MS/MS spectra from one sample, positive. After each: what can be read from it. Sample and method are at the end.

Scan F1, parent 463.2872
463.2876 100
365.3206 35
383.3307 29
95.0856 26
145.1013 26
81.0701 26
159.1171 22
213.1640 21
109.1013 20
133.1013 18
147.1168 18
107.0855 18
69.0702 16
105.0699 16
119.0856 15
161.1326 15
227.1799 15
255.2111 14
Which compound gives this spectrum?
Likely formula C27H46O6S ([M+H-2H2O]+, ion C27H43O4S+). Class: Steroids and steroid derivatives. Elutes at 263 s.
Peak formulas, by exact mass: 69.0702 = C5H9+; 81.0701 = C6H9+; 95.0856 = C7H11+; 105.0699 = C8H9+; 107.0855 = C8H11+; 109.1013 = C8H13+; 119.0856 = C9H11+; 133.1013 = C10H13+; 145.1013 = C11H13+; 147.1168 = C11H15+; 159.1171 = C12H15+; 161.1326 = C12H17+; 213.1640 = C16H21+; 227.1799 = C17H23+; 255.2111 = C19H27+; 365.3206 = C27H41+ (loss of H2O4S); 383.3307 = C27H43O+ (loss of SO3); 463.2876 = precursor

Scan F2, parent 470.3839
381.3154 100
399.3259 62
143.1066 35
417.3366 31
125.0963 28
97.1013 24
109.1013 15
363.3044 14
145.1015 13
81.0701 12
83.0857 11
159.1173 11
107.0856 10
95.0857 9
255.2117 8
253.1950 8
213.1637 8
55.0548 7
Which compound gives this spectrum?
Likely formula C27H48O5 ([M+NH4]+, ion C27H52NO5+). Class: Steroids and steroid derivatives. Elutes at 263 s.
Peak formulas, by exact mass: 55.0548 = C4H7+; 81.0701 = C6H9+; 83.0857 = C6H11+; 95.0857 = C7H11+; 97.1013 = C7H13+; 107.0856 = C8H11+; 109.1013 = C8H13+; 125.0963 = C8H13O+; 143.1066 = C8H15O2+; 145.1015 = C11H13+; 159.1173 = C12H15+; 213.1637 = C16H21+; 253.1950 = C19H25+; 255.2117 = C19H27+; 381.3154 = C27H41O+ (loss of H11NO4); 399.3259 = C27H43O2+ (loss of H9NO3); 417.3366 = C27H45O3+ (loss of 2 H2O + NH3)
Ranked candidates for C27H48O5 [M+NH4]+: 5beta-Bufol, CC(CCCC(C)(O)CO)C1CCC2C3C(O)CC4CC(O)CCC4(C)C3CC(O)C12C (0.14); 5b-Cholestane-3a,7a,12a,24,25-pentol, CC(CCC(O)C(C)(C)O)C1CCC2C3C(O)CC4CC(O)CCC4(C)C3CC(O)C12C (0.08); 5b-Cholestane-3a,7a,12a,23R,25-pentol, CC(CC(O)CC(C)(C)O)C1CCC2C3C(O)CC4CC(O)CCC4(C)C3CC(O)C12C (0.05); 5beta-cholestane-3alpha,7alpha,12alpha,24,26-pentol, CC(CO)C(O)CCC(C)C1CCC2C3C(O)CC4CC(O)CCC4(C)C3CC(O)C12C (0.04); other (0.69)

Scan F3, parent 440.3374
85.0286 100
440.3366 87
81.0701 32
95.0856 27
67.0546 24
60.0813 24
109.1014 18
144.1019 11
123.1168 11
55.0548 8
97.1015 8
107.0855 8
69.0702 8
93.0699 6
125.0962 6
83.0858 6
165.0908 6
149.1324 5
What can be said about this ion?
Fragments are those of a acylcarnitine. Mass fits CAR 18:2;O, C25H45NO5, as [M+H]+. The places of the oxygens and of any double bond are not determined. Elutes at 263 s.
Peak formulas, by exact mass: 55.0548 = C4H7+; 60.0813 = C3H10N+; 67.0546 = C5H7+; 69.0702 = C5H9+; 81.0701 = C6H9+; 83.0858 = C6H11+; 85.0286 = C4H5O2+; 93.0699 = C7H9+; 95.0856 = C7H11+; 97.1015 = C7H13+; 107.0855 = C8H11+; 109.1014 = C8H13+; 123.1168 = C9H15+; 125.0962 = C8H13O+; 144.1019 = C7H14NO2+; 149.1324 = C11H17+; 165.0908 = C10H13O2+; 440.3366 = precursor

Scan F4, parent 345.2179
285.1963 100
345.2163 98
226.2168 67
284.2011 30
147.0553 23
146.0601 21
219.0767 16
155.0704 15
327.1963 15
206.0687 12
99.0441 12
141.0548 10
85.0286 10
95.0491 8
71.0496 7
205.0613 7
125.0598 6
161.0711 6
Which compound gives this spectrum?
C20H29N2O3+ fits the precursor and fragments; [M+H]+ of C20H28N2O3. Structure not assigned. Elutes at 263 s.
Peak formulas, by exact mass: 71.0496 = C4H7O+; 85.0286 = C4H5O2+; 95.0491 = C6H7O+; 99.0441 = C5H7O2+; 125.0598 = C7H9O2+; 141.0548 = C7H9O3+; 146.0601 = C9H8NO+; 147.0553 = C8H7N2O+; 155.0704 = C8H11O3+; 161.0711 = C9H9N2O+; 205.0613 = C10H9N2O3+; 206.0687 = C10H10N2O3+•; 219.0767 = C11H11N2O3+; 284.2011 = C19H26NO+ (loss of CH3NO2); 285.1963 = C18H25N2O+ (loss of C2H4O2); 345.2163 = precursor

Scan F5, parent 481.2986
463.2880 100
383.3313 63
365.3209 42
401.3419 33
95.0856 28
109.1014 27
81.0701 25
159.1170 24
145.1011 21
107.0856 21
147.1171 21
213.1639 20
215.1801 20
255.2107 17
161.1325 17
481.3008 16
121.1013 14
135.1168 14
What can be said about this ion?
Composition C27H45O5S+; not identified further. Class: Steroids and steroid derivatives. Elutes at 264 s.
Peak formulas, by exact mass: 81.0701 = C6H9+; 95.0856 = C7H11+; 107.0856 = C8H11+; 109.1014 = C8H13+; 121.1013 = C9H13+; 135.1168 = C10H15+; 145.1011 = C11H13+; 147.1171 = C11H15+; 159.1170 = C12H15+; 161.1325 = C12H17+; 213.1639 = C16H21+; 215.1801 = C16H23+; 255.2107 = C19H27+; 383.3313 = C27H43O+ (loss of H2O4S); 401.3419 = C27H45O2+ (loss of SO3); 463.2880 = C27H43O4S+ (loss of H2O); 481.3008 = precursor

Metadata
Species: Homo sapiens
Acquired on: Q Exactive
Preparation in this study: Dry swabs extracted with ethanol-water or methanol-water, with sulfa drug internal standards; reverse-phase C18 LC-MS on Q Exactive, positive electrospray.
Extract: ethanol-water (9:1)
Treatment: bacteriophage therapy with antibiotics
Time: day 3
Method: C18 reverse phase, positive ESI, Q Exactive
Material: feces swab
Clinical group: Staphylococcus aureus device infection
Study: Bacteriophage
Keywords: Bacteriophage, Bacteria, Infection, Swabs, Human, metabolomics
